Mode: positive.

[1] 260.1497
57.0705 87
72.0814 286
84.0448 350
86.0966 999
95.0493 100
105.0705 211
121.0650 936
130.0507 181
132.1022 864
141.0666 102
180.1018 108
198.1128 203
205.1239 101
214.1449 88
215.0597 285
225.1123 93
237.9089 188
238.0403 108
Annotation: Ion C12H22NO5+, likely [M+H]+ of C12H21NO5; structure open. Confidence 0.95. RT = 76 s.
Peaks: 57.0705 C4H9+ | 72.0814 C4H10N+ | 84.0448 C4H6NO+ | 86.0966 C5H12N+ | 95.0493 C6H7O+ | 105.0705 C8H9+ | 121.0650 C8H9O+ | 130.0507 C5H8NO3+ | 132.1022 C6H14NO2+ | 180.1018 C10H14NO2+ | 198.1128 C10H16NO3+ | 214.1449 C11H20NO3+ | 225.1123 C12H17O4+

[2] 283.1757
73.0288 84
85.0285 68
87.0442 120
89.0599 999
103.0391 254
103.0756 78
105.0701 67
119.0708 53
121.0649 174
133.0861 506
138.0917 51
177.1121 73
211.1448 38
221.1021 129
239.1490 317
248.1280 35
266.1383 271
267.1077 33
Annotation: Level 3: C12H26O7 | [M+H]+ | Hexaethylene glycol or isomer | OCCOCCOCCOCCOCCOCCO. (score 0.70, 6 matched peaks). RT = 75 s.
Peaks: 87.0442 C4H7O2+ | 89.0599 C4H9O2+ | 133.0861 C6H13O3+ | 177.1121 C8H17O4+ | 239.1490 C10H23O6+

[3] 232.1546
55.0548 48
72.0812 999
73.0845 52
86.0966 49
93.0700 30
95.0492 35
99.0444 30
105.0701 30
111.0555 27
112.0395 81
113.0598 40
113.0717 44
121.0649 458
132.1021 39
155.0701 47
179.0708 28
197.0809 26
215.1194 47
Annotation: The ion is C11H22NO4+. Confidence 1.00. RT = 78 s.
Peaks: 55.0548 C4H7+ | 72.0812 C4H10N+ | 86.0966 C5H12N+ | 112.0395 C5H6NO2+ | 121.0649 C8H9O+ | 155.0701 C8H11O3+

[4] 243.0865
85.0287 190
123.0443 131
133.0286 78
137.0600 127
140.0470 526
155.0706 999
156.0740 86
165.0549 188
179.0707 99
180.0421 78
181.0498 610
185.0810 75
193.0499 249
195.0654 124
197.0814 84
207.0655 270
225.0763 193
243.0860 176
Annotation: Ion C11H15O6+, likely [M+H]+ of C11H14O6; structure open. Class: Organooxygen compounds. Confidence 0.97. RT = 83 s.
Possible structures for C11H14O6 [M+H]+ (probability): 2,3-dihydroxy-1-(4-hydroxy-3,5-dimethoxyphenyl)propan-1-one, COc1cc(C(=O)C(O)CO)cc(OC)c1O: 48% | methyl 2-hydroxy-2-(4-hydroxy-3,5-dimethoxyphenyl)acetate, COC(=O)C(O)c1cc(OC)c(O)c(OC)c1: 4% | not listed: 48%
Peaks: 85.0287 C4H5O2+ | 123.0443 C7H7O2+ | 133.0286 C8H5O2+ | 137.0600 C8H9O2+ | 140.0470 C7H8O3+• | 155.0706 C8H11O3+ | 165.0549 C9H9O3+ | 179.0707 C10H11O3+ | 181.0498 C9H9O4+ | 185.0810 C9H13O4+ | 193.0499 C10H9O4+ | 195.0654 C10H11O4+ | 197.0814 C10H13O4+ | 207.0655 C11H11O4+ | 225.0763 C11H13O5+ | 243.0860 C11H15O6+ (precursor)

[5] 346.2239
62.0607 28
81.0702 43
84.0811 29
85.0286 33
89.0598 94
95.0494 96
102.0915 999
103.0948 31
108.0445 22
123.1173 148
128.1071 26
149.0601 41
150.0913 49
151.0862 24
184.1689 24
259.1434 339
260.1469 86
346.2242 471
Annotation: Ion C17H32NO6+, likely [M+H]+ of C17H31NO6; structure open. Confidence 0.94. RT = 74 s.
Possible structures for C17H31NO6 [M+H]+ (probability): CC1(C)CC(OC(=O)CCC(=O)OCCO)CC(C)(C)N1CCO (in silico): 16% | CC1(C)CC(OCCOC(=O)CCC(=O)O)CC(C)(C)N1CCO (in silico): 5% | not listed: 79%
Peaks: 81.0702 C6H9+ | 89.0598 C4H9O2+ | 95.0494 C6H7O+ | 102.0915 C5H12NO+ | 123.1173 C9H15+ | 149.0601 C9H9O2+ | 150.0913 C9H12NO+ | 346.2242 C17H32NO6+ (precursor)

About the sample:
Sample origin: Homo sapiens
MS platform: Q Exactive
Method: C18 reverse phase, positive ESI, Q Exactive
Extract: ethanol-water (9:1)
Time: day 7
Material: feces
Tags: SEED, untargeted metabolomics, fecal
